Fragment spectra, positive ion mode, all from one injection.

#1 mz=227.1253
64.9778,2
70.0655,27 "C4H8N+"
80.9481,8
90.9767,39
110.0715,3
114.0665,100 "C4H8N3O+"
115.0698,5
132.0659,8
152.0320,3
158.9643,5
169.9860,9
209.0535,2
Which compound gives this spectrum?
Ion formula C8H15N6O2+; adduct and structure open. Confidence 0.95. Retention 18 s.

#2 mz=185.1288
84.9599,3
98.0602,6 "C5H8NO+ (C4H9NO lost)"
100.0758,7 "C5H10NO+ (C4H7NO lost)"
117.9800,2
125.1077,28 "C7H13N2+ (C2H4O2 lost)"
126.0917,100 "C7H12NO+ (C2H5NO lost)"
127.0949,7
143.1183,13 "C7H15N2O+ (C2H2O lost)"
163.9405,2
185.1289,20 "precursor"
What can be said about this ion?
Ion formula C9H17N2O2+; adduct and structure open. Confidence 1.00. Retention 39 s.

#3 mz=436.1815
61.0524,3
149.0234,7 "C8H5O3+"
166.8207,4
171.0513,3
179.0706,27 "C10H11O3+"
180.0742,5
193.0862,17 "C11H13O3+"
194.0907,4
221.0811,11 "C12H13O4+"
239.0917,100 "C12H15O5+"
240.0952,16
264.2957,3
271.2752,3
283.2480,4
293.8540,4
325.7243,3
Identity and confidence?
Ion C18H30NO11+, likely [M+NH4]+ of C18H26O11; structure open. Confidence 0.98. Retention 155 s.

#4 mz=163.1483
51.9043,2
55.0547,4 "C4H7+"
56.0814,2
57.0704,7 "C4H9+"
69.0703,3 "C5H9+ (C7H10 lost)"
79.0545,2
79.9294,2
81.0701,9 "C6H9+ (C6H10 lost)"
83.0857,3 "C6H11+ (C6H8 lost)"
84.9598,2
89.0598,9
93.0700,12 "C7H9+ (C5H10 lost)"
95.0856,4 "C7H11+ (C5H8 lost)"
100.0243,3
107.0857,74 "C8H11+ (C4H8 lost)"
108.0893,5
109.0653,2
113.9642,2
116.9665,5
117.0548,3
119.0860,3
121.1017,10 "C9H13+ (C3H6 lost)"
135.1173,7 "C10H15+ (C2H4 lost)"
139.9825,12
140.0303,8
163.1483,100 "precursor"
Annotation?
Ion formula C12H19+; adduct and structure open. Confidence 0.99. Retention 181 s.

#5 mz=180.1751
107.0857,4 "C8H11+ (C4H11N lost)"
111.9686,3
123.0808,2
163.1483,100 "C12H19+ (NH3 lost)"
164.1518,13
180.1751,27 "precursor"
Identity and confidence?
Ion formula C12H22N+; adduct and structure open. Confidence 1.00. Retention 181 s.

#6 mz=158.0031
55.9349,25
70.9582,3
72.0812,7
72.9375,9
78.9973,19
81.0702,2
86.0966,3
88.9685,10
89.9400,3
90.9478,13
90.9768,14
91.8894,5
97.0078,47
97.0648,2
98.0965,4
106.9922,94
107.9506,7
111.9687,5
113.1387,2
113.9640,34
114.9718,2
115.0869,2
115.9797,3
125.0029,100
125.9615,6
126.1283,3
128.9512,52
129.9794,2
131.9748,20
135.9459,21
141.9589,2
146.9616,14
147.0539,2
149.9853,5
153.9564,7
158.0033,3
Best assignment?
No annotation. Retention 191 s.

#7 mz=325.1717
58.0655,6 "C3H8N+ dimethyliminium"
91.8904,9
109.0451,69 "C7H6F+ fluorobenzyl"
110.0483,6
116.0498,12 "C8H6N+"
160.8307,5
166.0654,5 "C12H8N+"
169.1488,5
180.1492,4
188.8557,4
201.9953,4
224.2664,4
234.0717,5
242.0958,4
246.7900,4
262.1028,46 "C18H13FN+ (C2H9NO lost)"
263.1062,11
325.1715,100 "precursor"
Which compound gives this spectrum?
C20H21FN2O, seen as [M+H]+; assigned to Citalopram, CN(C)CCCC1(c2ccc(F)cc2)OCc2cc(C#N)ccc21. Confidence 0.95. Retention 208 s.
Chance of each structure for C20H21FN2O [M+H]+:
- Citalopram, CN(C)CCCC1(c2ccc(F)cc2)OCc2cc(C#N)ccc21 (95%)
- something else (5%)

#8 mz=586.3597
56.9785,4
85.0287,6 "C4H5O2+"
91.9792,5
95.0129,8 "C5H3O2+"
95.0858,7 "C7H11+"
103.0390,6 "C4H7O3+"
107.0858,7 "C8H11+"
121.1014,9 "C9H13+"
129.1283,5 "C8H17O+"
135.1174,11 "C10H15+"
141.0187,100 "C6H5O4+"
142.0220,9
147.1171,10 "C11H15+"
159.0290,29 "C6H7O5+"
161.1328,11 "C12H17+"
175.1484,9 "C13H19+"
189.1645,6 "C14H21+"
235.1687,5
262.2008,5
263.0227,5
339.2687,11
357.2793,76 "C24H37O2+"
358.2825,32
359.2851,6
What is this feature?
Ion C30H52NO10+, likely [M+NH4]+ of C30H48O10; structure open. Confidence 0.97. Retention 257 s.
Chance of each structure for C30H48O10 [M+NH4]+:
- hyodeoxycholate 6-O-(beta-glucuronate), CC(CCC(=O)O)C1CCC2C3CC(OC4OC(C(=O)O)C(O)C(O)C4O)C4CC(O)CCC4(C)C3CCC12C (10%)
- CC(CCC(=O)O)C1CCC2C3C(O)CC4CC(OC5OC(C(=O)O)C(O)C(O)C5O)CCC4(C)C3CCC12C (10%)
- chenodeoxycholoyl-24-O-(beta-glucuronate), CC(CCC(=O)OC1OC(C(=O)O)C(O)C(O)C1O)C1CCC2C3C(O)CC4CC(O)CCC4(C)C3CCC12C (5%)
- deoxycholic acid 3-glucuronide, CC(CCC(=O)O)C1CCC2C3CCC4CC(OC5OC(C(=O)O)C(O)C(O)C5O)CCC4(C)C3CC(O)C12C (4%)
- something else (71%)

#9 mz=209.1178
50.0201,3
57.0704,8 "C4H9+"
59.0497,4 "C3H7O+"
80.9481,10
84.9577,4
84.9599,29
85.0650,4 "C5H9O+"
93.0700,5 "C7H9+"
125.9867,4
128.0198,5
133.1018,5 "C10H13+ (C2H4O3 lost)"
135.0445,17 "C8H7O2+ (C4H10O lost)"
138.0276,4
139.0395,27 "C7H7O3+ (C5H10 lost)"
143.9976,4
146.0303,16
149.0957,4 "C10H13O+ (C2H4O2 lost)"
150.0668,6
151.0398,10 "C8H7O3+ (C4H10 lost)"
151.1125,5 "C10H15O+ (C2H2O2 lost)"
152.0082,4
153.0550,59 "C8H9O3+ (C4H8 lost)"
168.0769,24
192.1022,8
193.1229,15
209.1178,100 "precursor"
Which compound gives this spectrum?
Ion formula C12H17O3+; adduct and structure open. Confidence 0.98. Retention 271 s.
Chance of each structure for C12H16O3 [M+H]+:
- Primin, CCCCCC1=CC(=O)C=C(OC)C1=O (6%)
- butyl 4-methoxybenzoate, CCCCOC(=O)c1ccc(OC)cc1 (4%)
- something else (90%)

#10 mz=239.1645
69.0703,10 "C5H9+"
89.0597,9
90.9768,16
95.0857,8 "C7H11+"
97.1014,11 "C7H13+"
111.1170,6 "C8H15+"
121.1014,5 "C9H13+"
123.0808,19 "C8H11O+"
142.0774,6
144.0105,6
146.0604,8
158.1539,7
161.1330,6 "C12H17+ (C2H6O3 lost)"
179.1435,100 "C12H19O+ (C2H4O2 lost)"
180.1468,18
206.8782,6
226.0631,6
239.1643,44 "precursor"
What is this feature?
Ion C14H23O3+, likely [M+H]+ of C14H22O3; structure open. Confidence 0.94. Retention 320 s.
Chance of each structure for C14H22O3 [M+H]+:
- 3,4-Dimethyl-5-pentyl-2-furanpropanoic acid, CCCCCc1oc(CCC(=O)O)c(C)c1C (18%)
- something else (82%)

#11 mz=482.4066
89.0599,100
90.0632,4
90.9768,2
133.0864,56
134.0898,4
177.1126,14
195.1235,3
239.1496,3
283.1754,48 "C12H27O7+"
284.1789,5
What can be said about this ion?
Ion C25H56NO7+, likely [M+NH4]+ of C25H52O7; structure open. Confidence 0.92. Retention 373 s.
Chance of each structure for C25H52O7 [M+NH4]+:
- CCCCCCCCCCCCCOCCOCCOCCOCCOCCOCCO (28%)
- CCCCCCCCCCCC(C)OCCOCCOCCOCCOCCOCCO (in silico) (6%)
- something else (66%)
